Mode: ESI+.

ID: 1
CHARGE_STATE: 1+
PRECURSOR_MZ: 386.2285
386.2286 (100.0) = precursor, 110.0712 (38.0) = C5H8N3+, 340.2232 (23.3) = C17H30N3O4+ loss of CH2O2, 156.0768 (17.8) = C6H10N3O2+, 112.0869 (6.1) = C5H10N3+
95.0603 (5.6) = C5H7N2+, 86.0965 (4.4) = C5H12N+, 83.0604 (2.3) = C4H7N2+, 120.0811 (2.2) = C8H10N+, 70.0655 (1.7) = C4H8N+
232.9282 (1.3), 130.8537 (1.2), 130.0865 (1.2), 341.2264 (1.1), 72.0809 (1.1)
84.0811 (1.0), 121.0740 (0.9)
ID: Tentative composition C18H32N3O6+. Class: Carboxylic acids and derivatives. Confidence 0.89. RT 99 s.

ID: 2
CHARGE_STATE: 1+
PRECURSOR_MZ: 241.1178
134.0964 (100.0) = C9H12N+, 197.1283 (48.0) = C10H17N2O2+ loss of CO2, 84.0808 (30.2) = C5H10N+, 130.0863 (15.2) = C6H12NO2+, 107.0491 (5.8) = C7H7O+
135.0996 (5.7), 193.0587 (5.2), 86.0964 (4.2) = C5H12N+, 194.9433 (3.9), 68.0498 (3.7)
87.0441 (2.3), 129.1017 (1.8), 202.0648 (1.8), 217.9599 (1.8), 82.0651 (1.6)
110.0708 (1.6), 72.0808 (1.4), 70.0654 (1.3), 85.0841 (1.2), 198.1304 (1.2)
120.0807 (1.2), 136.1119 (1.1), 126.0545 (1.1), 128.0020 (1.0)
ID: C11H17N2O4+; most likely C11H16N2O4 as [M+H]+. No structure assigned. Class: Carboxylic acids and derivatives. Confidence 0.90. RT 82 s.
Ranked candidates for C11H16N2O4 [M+H]+: NC(CCCCn1cccc1C(=O)O)C(=O)O (in silico), p=0.12; other, p=0.88

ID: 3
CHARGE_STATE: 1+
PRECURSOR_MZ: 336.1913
120.0807 (100.0) = C8H10N+, 219.1492 (62.1) = C13H19N2O+, 72.0810 (41.4) = C4H10N+, 247.1432 (12.9) = C14H19N2O2+ loss of C3H7NO2, 70.0653 (10.2) = C4H8N+
86.0963 (7.6) = C5H12N+, 189.1228 (5.5) = C8H17N2O3+, 84.0808 (5.2) = C5H10N+, 136.0755 (5.1) = C8H10NO+, 290.1016 (4.8)
220.1526 (2.8), 121.0843 (2.5), 130.0864 (1.8), 174.9915 (1.3), 110.0711 (1.2)
134.0594 (1.2), 156.0770 (1.1), 79.0624 (1.0)
ID: C17H26N3O4+; most likely C17H25N3O4 as [M+H]+. No structure assigned. Confidence 1.00. RT 109 s.
Ranked candidates for C17H25N3O4 [M+H]+: Phe-Val-Ala, CC(NC(=O)C(NC(=O)C(N)Cc1ccccc1)C(C)C)C(=O)O, p=0.45; Phe-Ala-Val, CC(NC(=O)C(N)Cc1ccccc1)C(=O)NC(C(=O)O)C(C)C, p=0.08; other, p=0.47

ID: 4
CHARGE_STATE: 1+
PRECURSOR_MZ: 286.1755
116.0705 (100.0) = C5H10NO2+, 112.0756 (100.0) = C6H10NO+, 86.0964 (56.1) = C5H12N+, 143.1178 (35.6) = C7H15N2O+, 286.1761 (30.0) = precursor
70.0653 (23.4) = C4H8N+, 142.1224 (14.0) = C8H16NO+, 84.0807 (13.2) = C5H10N+, 282.0278 (11.2), 129.1024 (9.9) = C6H13N2O+
84.0446 (8.3) = C4H6NO+, 127.0865 (8.1) = C6H11N2O+, 240.1131 (8.1), 147.1132 (8.0) = C6H15N2O2+, 130.0862 (7.8) = C6H12NO2+
72.0810 (7.3) = C4H10N+, 218.1497 (6.8) = C9H20N3O3+ loss of C4H4O, 171.1129 (4.1) = C8H15N2O2+, 197.1280 (3.4), 114.1022 (2.9)
155.0819 (2.9), 264.0175 (2.8), 86.0602 (2.7), 75.0554 (2.7), 222.0358 (2.6)
110.0711 (2.3), 141.0664 (2.0), 88.8601 (1.6), 103.0391 (1.5), 59.0424 (1.5)
58.0544 (1.4)
ID: C13H24N3O4+; most likely C13H23N3O4 as [M+H]+. No structure assigned. Class: Carboxylic acids and derivatives. Confidence 0.98. RT 88 s.
Ranked candidates for C13H23N3O4 [M+H]+: Gly-Ile-Pro, CCC(C)C(NC(=O)CN)C(=O)N1CCCC1C(=O)O, p=0.08; Gly-Leu-Pro, CC(C)CC(NC(=O)CN)C(=O)N1CCCC1C(=O)O, p=0.05; other, p=0.87

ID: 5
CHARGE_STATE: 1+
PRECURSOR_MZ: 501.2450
110.0713 (100.0) = C5H8N3+, 239.1138 (90.1) = C10H15N4O3+, 70.0655 (46.8) = C4H8N+, 166.0975 (42.9) = C8H12N3O+, 263.1386 (37.0) = C14H19N2O3+
195.0876 (25.1) = C8H11N4O2+, 211.1197 (22.8) = C9H15N4O2+, 86.0965 (8.7) = C5H12N+, 483.2350 (8.6) = C24H31N6O5+ loss of H2O, 181.0969 (8.0) = C9H13N2O2+
435.7221 (7.0), 84.0809 (6.7) = C5H10N+, 150.8699 (6.1), 308.9034 (5.8), 108.0443 (5.7) = C6H6NO+
154.1846 (5.7), 138.0541 (5.1) = C7H8NO2+, 242.1853 (5.1) = C12H24N3O2+
ID: C24H33N6O6+; most likely C24H32N6O6 as [M+H]+. No structure assigned. Class: Polypeptides. Confidence 0.98. RT 108 s.
Ranked candidates for C24H32N6O6 [M+H]+: CC(O)C(N)C(=O)NC(Cc1cnc[nH]1)C(=O)N1CCCC1C(=O)NC(Cc1ccccc1)C(=O)O (in silico), p=0.11; CC(O)C(NC(=O)C(N)Cc1cnc[nH]1)C(=O)N1CCCC1C(=O)NC(Cc1ccccc1)C(=O)O (in silico), p=0.08; other, p=0.81

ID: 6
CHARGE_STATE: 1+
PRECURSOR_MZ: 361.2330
361.2332 (100.0) = precursor, 84.0808 (72.5) = C5H10N+, 130.0862 (54.8) = C6H12NO2+, 301.2107 (37.3) = C15H29N2O4+ loss of C2H4O2, 86.0965 (18.2) = C5H12N+
72.0810 (18.2) = C4H10N+, 172.1333 (12.6) = C9H18NO2+, 232.1548 (11.0) = C11H22NO4+, 70.0655 (5.3) = C4H8N+, 136.0757 (5.3) = C8H10NO+
171.1492 (4.8) = C9H19N2O+, 199.1444 (4.3) = C10H19N2O2+, 238.1807 (3.2) = C14H24NO2+, 240.1959 (2.9) = C14H26NO2+, 74.0604 (2.7)
215.8871 (2.6), 289.9367 (2.4)
ID: C17H33N2O6+; most likely C17H32N2O6 as [M+H]+. No structure assigned. Class: Carboxylic acids and derivatives. Confidence 0.93. RT 104 s.

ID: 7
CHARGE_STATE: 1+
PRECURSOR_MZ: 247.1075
156.0808 (100.0) = C11H10N+ loss of C2H5NO3, 230.0809 (28.8) = C13H12NO3+ loss of NH3, 174.0914 (21.1) = C11H12NO+ loss of C2H3NO2, 188.0709 (13.7) = C11H10NO2+ loss of C2H5NO, 170.0601 (13.1) = C11H8NO+ loss of C2H7NO2
144.0807 (11.5) = C10H10N+, 247.1106 (11.0) = precursor, 184.0756 (10.5) = C12H10NO+ loss of CH5NO2, 229.0967 (9.8) = C13H13N2O2+ loss of H2O, 202.0858 (8.0) = C12H12NO2+ loss of CH3NO
130.0654 (7.5) = C9H8N+, 155.1181 (7.3), 132.0810 (7.3) = C9H10N+, 146.0599 (6.7) = C9H8NO+, 157.0848 (6.7)
84.0809 (5.4) = C5H10N+, 160.0758 (5.1) = C10H10NO+ loss of C3H5NO2, 224.9277 (4.9), 212.0704 (4.5) = C13H10NO2+ loss of H2O + NH3, 168.0807 (4.5) = C12H10N+ loss of CH5NO3
86.0965 (3.9), 183.0914 (3.9), 158.0969 (3.6), 112.1120 (3.5), 124.0865 (3.4)
231.0854 (3.3), 113.0708 (3.2), 202.1342 (2.0), 201.1015 (2.0), 129.0697 (1.9)
72.0810 (1.8), 212.1752 (1.6), 120.0805 (1.6), 230.0477 (1.5), 70.0653 (1.4)
74.0241 (1.4)
ID: C13H15N2O3+; most likely C13H14N2O3 as [M+H]+. No structure assigned. Confidence 0.95. RT 82 s.
Ranked candidates for C13H14N2O3 [M+H]+: O=C(O)C1Cc2c([nH]c3ccccc23)C(CO)N1, p=0.43; 2-amino-5-(1H-indol-3-yl)-4-oxopentanoic acid, NC(CC(=O)Cc1c[nH]c2ccccc12)C(=O)O, p=0.04; other, p=0.53

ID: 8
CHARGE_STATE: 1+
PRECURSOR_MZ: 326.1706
280.1650 (100.0) = C14H22N3O3+ loss of CH2O2, 326.1707 (82.5) = precursor, 110.0712 (11.8) = C5H8N3+, 281.1717 (8.0), 262.1548 (7.1) = C14H20N3O2+ loss of CH2O2 + H2O
265.1544 (7.0) = C14H21N2O3+ loss of CH3NO2, 86.0966 (5.9) = C5H12N+, 70.0653 (5.5) = C4H8N+, 71.0857 (4.8) = C5H11+, 253.1546 (4.8) = C13H21N2O3+ loss of C2H3NO2
84.0807 (4.4) = C5H10N+, 95.0601 (3.1), 127.0388 (3.1), 120.0807 (2.7), 282.1799 (1.8)
83.0605 (1.5), 156.0768 (1.4), 129.1021 (1.2), 235.1448 (1.2), 72.0811 (1.2)
99.0805 (1.2), 130.0862 (1.1), 126.0552 (1.0)
ID: C15H24N3O5+; most likely C15H23N3O5 as [M+H]+. No structure assigned. Class: Carboxylic acids and derivatives. Confidence 0.80. RT 102 s.
Ranked candidates for C15H23N3O5 [M+H]+: O=C(O)CCCCCCCC(=O)NC(Cc1cnc[nH]1)C(=O)O (in silico), p=0.20; other, p=0.80

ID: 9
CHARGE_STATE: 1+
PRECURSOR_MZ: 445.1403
347.1636 (100.0) = C15H27N2O5S+ loss of H3PO4, 261.1263 (21.9), 184.0969 (10.5) = C9H14NO3+, 348.1666 (8.0), 142.0864 (7.0) = C7H12NO2+
177.0693 (6.9), 175.0534 (6.7), 159.0587 (6.5) = C6H11N2OS+, 445.1447 (6.3) = precursor, 99.0551 (5.7) = C4H7N2O+
70.0655 (5.5) = C4H8N+, 88.0216 (5.3) = C3H6NS+, 132.0479 (4.8) = C5H10NOS+, 86.0966 (4.0), 183.0416 (3.9)
243.1165 (3.6), 359.1047 (3.2), 149.0747 (3.0), 140.0699 (2.3), 114.0375 (1.4)
78.0375 (1.3), 69.0339 (1.2), 72.0447 (1.1), 303.1393 (1.1), 84.0809 (1.1)
72.0810 (1.1), 146.0634 (1.1), 102.0374 (1.1), 166.0857 (1.1)
ID: C15H30N2O9PS+; most likely C15H29N2O9PS as [M+H]+. No structure assigned. Class: Carboxylic acids and derivatives. Confidence 0.97. RT 82 s.
Ranked candidates for C15H29N2O9PS [M+H]+: CC(O)CC(=O)SCCNC(=O)CCNC(=O)C(O)C(C)(C)COP(=O)(O)O (in silico), p=0.17; other, p=0.83

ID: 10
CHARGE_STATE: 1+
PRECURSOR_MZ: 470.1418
295.0929 (100.0), 341.0989 (20.5) = C15H13N6O4+, 313.1038 (17.0), 176.0563 (14.6), 120.0442 (14.1) = C7H6NO+
296.0963 (8.8), 70.0655 (6.2) = C4H8N+, 84.0808 (2.1), 86.0967 (1.7), 220.9828 (1.5)
238.0845 (1.5), 299.3717 (1.5), 98.0595 (1.4), 192.8824 (1.3), 87.1059 (1.2)
ID: C20H20N7O7+; most likely C20H19N7O7 as [M+H]+. No structure assigned. Class: Carboxylic acids and derivatives. Confidence 0.98. RT 110 s.
Ranked candidates for C20H19N7O7 [M+H]+: N=c1nc(O)c2nc(CN(C=O)c3ccc(C(=O)NC(CCC(=O)O)C(=O)O)cc3)cnc2[nH]1, p=0.45; other, p=0.55

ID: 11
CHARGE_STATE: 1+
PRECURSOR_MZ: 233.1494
146.1175 (100.0) = C7H16NO2+ loss of C3H5NO2, 86.0965 (81.2) = C5H12N+, 173.1284 (48.4) = C8H17N2O2+ loss of C2H4O2, 60.0448 (37.3) = C2H6NO+, 104.0705 (19.5)
84.9597 (11.0), 210.9509 (8.6), 233.1497 (8.1) = precursor, 114.0664 (5.3), 87.0554 (5.1) = C3H7N2O+
70.0291 (5.1), 87.0442 (4.5), 155.1179 (4.3) = C8H15N2O+ loss of C2H6O3, 215.1389 (2.7) = C10H19N2O3+ loss of H2O, 176.9388 (2.4)
201.1237 (2.3) = C9H17N2O3+ loss of CH4O, 87.0999 (2.3), 204.9342 (2.2), 159.0447 (2.0), 147.1214 (2.0)
88.0216 (1.6), 186.9683 (1.5), 222.9455 (1.5), 84.0809 (1.4), 228.9611 (1.4)
72.0446 (1.2), 102.9708 (1.2), 128.1517 (1.2), 159.1591 (1.1), 80.9914 (1.1)
103.0767 (1.1), 73.0847 (1.0)
ID: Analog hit: Serylleucine | CC(C)CC(NC(=O)C(N)CO)C(=O)O | [M+H]+ | delta +14.0157 | +CH2. Ion C10H21N2O4+, neutral C10H20N2O4. The formula is firmer than the structure. RT 102 s.

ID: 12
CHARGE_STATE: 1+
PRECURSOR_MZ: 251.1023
251.1025 (100.0) = precursor, 233.0919 (63.3) = C12H13N2O3+ loss of H2O, 207.0765 (35.0) = C10H11N2O3+ loss of C2H4O, 86.0965 (20.3), 84.0808 (9.6) = C5H10N+
210.9501 (8.1), 163.0863 (7.8) = C9H11N2O+ loss of C3H4O3, 221.0925 (7.7) = C11H13N2O3+ loss of CH2O, 129.1022 (7.6), 175.0868 (4.6) = C10H11N2O+ loss of C2H4O3
203.0810 (4.6) = C11H11N2O2+ loss of CH4O2, 84.9596 (4.2), 228.9140 (4.1), 72.0809 (4.1) = C4H10N+, 200.9180 (4.0)
205.0970 (3.9) = C11H13N2O2+ loss of CH2O2, 232.9276 (3.7), 233.1138 (3.6), 177.0664 (2.6) = C9H9N2O2+ loss of C3H6O2, 204.9324 (2.6)
110.0709 (2.4), 70.0654 (2.3), 204.1371 (2.1)
ID: Ion formula C12H15N2O4+; adduct and structure open. Confidence 0.99. RT 97 s.

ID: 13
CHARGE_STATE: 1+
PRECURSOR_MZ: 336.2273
100.0756 (100.0) = C5H10NO+, 72.0810 (92.6) = C4H10N+, 336.2277 (80.8) = precursor, 120.0808 (71.5) = C8H10N+, 219.1488 (28.5) = C13H19N2O+
86.0964 (25.9) = C5H12N+, 220.1330 (17.1) = C13H18NO2+, 319.2006 (15.3) = C18H27N2O3+ loss of NH3, 70.0654 (15.0) = C4H8N+, 99.0914 (14.0) = C5H11N2+
84.0809 (13.6) = C5H10N+, 136.0757 (12.8) = C8H10NO+, 171.1492 (11.5) = C9H19N2O+, 237.1228 (8.7) = C12H17N2O3+ loss of C6H13N, 247.1435 (7.8) = C14H19N2O2+ loss of C4H11NO
244.1653 (6.9) = C11H22N3O3+ loss of C7H8, 188.1761 (4.1) = C9H22N3O+, 130.0858 (4.1) = C6H12NO2+, 121.0842 (3.6), 117.1024 (3.5)
170.1653 (3.4), 147.1123 (3.1), 129.1026 (2.8), 199.1801 (2.8), 107.0489 (2.7)
110.0710 (2.6), 220.1517 (2.4), 320.2071 (2.3), 242.0105 (1.9), 114.0659 (1.9)
207.9593 (1.9), 112.0873 (1.9), 72.0451 (1.8), 148.0055 (1.8), 80.0559 (1.5)
ID: C18H30N3O3+; most likely C18H29N3O3 as [M+H]+. No structure assigned. Confidence 0.72. RT 98 s.

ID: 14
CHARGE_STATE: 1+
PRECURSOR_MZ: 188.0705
146.0600 (100.0) = C9H8NO+ loss of C2H2O, 188.0707 (30.2) = precursor, 118.0651 (24.4) = C8H8N+ loss of C3H2O2, 144.0808 (22.6) = C10H10N+ loss of CO2, 170.0599 (20.4) = C11H8NO+ loss of H2O
72.0810 (17.4), 100.0758 (16.2), 163.9404 (13.5), 88.0215 (12.8), 55.9349 (8.7)
74.0239 (8.7) = C2H4NO2+, 113.9637 (8.6), 105.9347 (7.9), 147.0634 (7.7), 123.9456 (4.3)
123.0802 (4.2), 181.9515 (3.9), 84.0808 (3.5), 128.9507 (3.4), 90.9477 (3.3)
171.1492 (3.2), 165.9812 (2.8), 56.9652 (2.8), 142.0654 (2.7), 142.1228 (2.7)
81.0698 (2.7), 115.1119 (2.7), 137.9872 (2.6), 136.9534 (2.6), 88.9529 (2.5)
119.9749 (2.4), 170.0822 (2.4), 135.9463 (2.4), 88.9686 (2.2), 55.0548 (2.2)
115.0542 (2.2)
ID: Ion formula C11H10NO2+; adduct and structure open. Confidence 1.00. RT 92 s.

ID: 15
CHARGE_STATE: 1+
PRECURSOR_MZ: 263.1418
104.0528 (100.0) = C4H10NS+, 56.0499 (36.0) = C3H6N+, 61.0110 (10.0) = C2H5S+, 86.0965 (7.8) = C5H12N+, 215.1396 (7.2) = C10H19N2O3+ loss of CH4S
263.1406 (6.3) = precursor, 132.1015 (5.2) = C6H14NO2+, 74.0603 (4.3) = C3H8NO+, 172.1157 (2.8), 70.0654 (2.5)
217.1369 (2.2), 84.0807 (2.0), 198.1129 (1.7), 141.1018 (1.0)
ID: C11H23N2O3S+; most likely C11H22N2O3S as [M+H]+. No structure assigned. Class: Carboxylic acids and derivatives. Confidence 1.00. RT 99 s.
Ranked candidates for C11H22N2O3S [M+H]+: methionylisoleucine, CCC(C)C(NC(=O)C(N)CCSC)C(=O)O, p=0.42; Met-Leu, CSCCC(N)C(=O)NC(CC(C)C)C(=O)O, p=0.17; other, p=0.41

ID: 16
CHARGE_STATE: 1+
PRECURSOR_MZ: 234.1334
104.0705 (100.0) = C4H10NO2+, 216.1230 (11.8) = C10H18NO4+ loss of H2O, 234.1332 (11.4) = precursor, 202.1072 (9.7) = C9H16NO4+ loss of CH4O, 184.0966 (7.4) = C9H14NO3+ loss of CH6O2
88.0393 (7.3) = C3H6NO2+, 130.0498 (5.8) = C5H8NO3+, 72.0446 (5.7) = C3H6NO+, 124.0756 (5.4) = C7H10NO+, 85.0648 (4.4) = C5H9O+
198.1123 (4.3) = C10H16NO3+ loss of 2 H2O, 103.0753 (3.7), 87.0440 (3.5), 116.0341 (3.5), 90.0549 (3.3)
142.0862 (2.8), 95.0491 (2.3), 105.0738 (2.1), 98.0235 (1.9), 174.1122 (1.7)
166.0861 (1.6), 131.0702 (1.5), 59.0495 (1.5), 57.0703 (1.4), 160.0967 (1.4)
69.0701 (1.4), 67.0545 (1.3), 114.0549 (1.3), 113.0595 (1.3), 86.0964 (1.1)
ID: Ion formula C10H20NO5+; adduct and structure open. Class: Carboxylic acids and derivatives. Confidence 1.00. RT 94 s.

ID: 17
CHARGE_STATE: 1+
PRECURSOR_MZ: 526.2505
86.0965 (100.0) = C5H12N+, 182.0812 (97.7) = C9H12NO3+, 136.0757 (90.6) = C8H10NO+, 239.1031 (39.9) = C11H15N2O4+, 183.1131 (31.6) = C9H15N2O2+
165.0545 (25.9) = C9H9O3+, 326.1332 (19.7) = C14H20N3O6+, 60.0448 (17.9) = C2H6NO+, 145.0608 (12.5) = C5H9N2O3+, 173.1285 (12.3) = C8H17N2O2+
270.1454 (8.0) = C12H20N3O4+, 147.0767 (7.6) = C5H11N2O3+, 193.0965 (7.4) = C10H13N2O2+, 117.0659 (6.3) = C4H9N2O2+, 280.1287 (6.1) = C13H18N3O4+
201.1231 (5.8) = C9H17N2O3+, 317.1805 (5.6) = C13H25N4O5+, 214.0820 (5.6) = C8H12N3O4+, 442.1071 (5.6), 147.1154 (5.5)
140.0687 (5.3), 348.1222 (5.3) = C21H18NO4+, 368.8744 (5.3)
ID: C23H36N5O9+; most likely C23H35N5O9 as [M+H]+. No structure assigned. Class: Polypeptides. Confidence 0.94. RT 86 s.
Ranked candidates for C23H35N5O9 [M+H]+: CC(C)CC(N)C(=O)NC(CO)C(=O)NC(CO)C(=O)NCC(=O)NC(Cc1ccc(O)cc1)C(=O)O (in silico), p=0.21; other, p=0.79

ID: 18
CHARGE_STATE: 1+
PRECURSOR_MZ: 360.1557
171.0916 (100.0) = C11H11N2+, 86.0964 (83.2) = C5H12N+, 215.0817 (54.1) = C12H11N2O2+, 72.0810 (27.4) = C4H10N+, 154.0651 (22.7) = C11H8N+
145.0760 (22.4) = C9H9N2+, 199.1804 (21.2), 169.0761 (20.8) = C11H9N2+, 314.1491 (19.6) = C17H20N3O3+ loss of CH2O2, 118.0861 (16.2) = C5H12NO2+
196.1440 (15.0) = C10H18N3O+, 170.0599 (12.0) = C11H8NO+, 316.1649 (10.9) = C17H22N3O3+ loss of CO2, 217.0976 (10.9) = C12H13N2O2+, 360.1514 (10.3) = precursor
197.1284 (10.0) = C10H17N2O2+, 197.0709 (9.1) = C12H9N2O+, 156.0813 (9.1) = C11H10N+, 144.0806 (8.9) = C10H10N+, 130.0653 (7.4) = C9H8N+
216.0861 (7.2), 227.1755 (7.0), 70.0655 (6.5) = C4H8N+, 214.1546 (6.1), 172.0950 (5.9)
84.0809 (5.4) = C5H10N+, 84.0445 (4.8) = C4H6NO+, 197.1464 (3.9), 224.1411 (3.8), 129.0657 (2.7)
87.0998 (2.5), 270.1592 (2.4), 189.0864 (2.3), 286.1549 (2.2), 116.0706 (2.0)
188.0709 (2.0)
ID: C18H22N3O5+; most likely C18H21N3O5 as [M+H]+. No structure assigned. Confidence 0.91. RT 92 s.
Ranked candidates for C18H21N3O5 [M+H]+: CC(C)C(NC(=O)C1Cc2c([nH]c3ccccc23)C(C(=O)O)N1)C(=O)O (in silico), p=0.10; other, p=0.90

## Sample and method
Organism or sample type: Mus musculus
Instrument: Q Exactive
Study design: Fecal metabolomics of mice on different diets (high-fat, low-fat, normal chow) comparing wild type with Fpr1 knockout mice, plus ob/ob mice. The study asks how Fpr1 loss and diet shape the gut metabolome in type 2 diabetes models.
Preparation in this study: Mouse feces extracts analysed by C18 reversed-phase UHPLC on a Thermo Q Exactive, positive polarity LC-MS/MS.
Genotype: wild type
Material: feces
Medium: normal chow diet
Data set: SEED - Fpr1
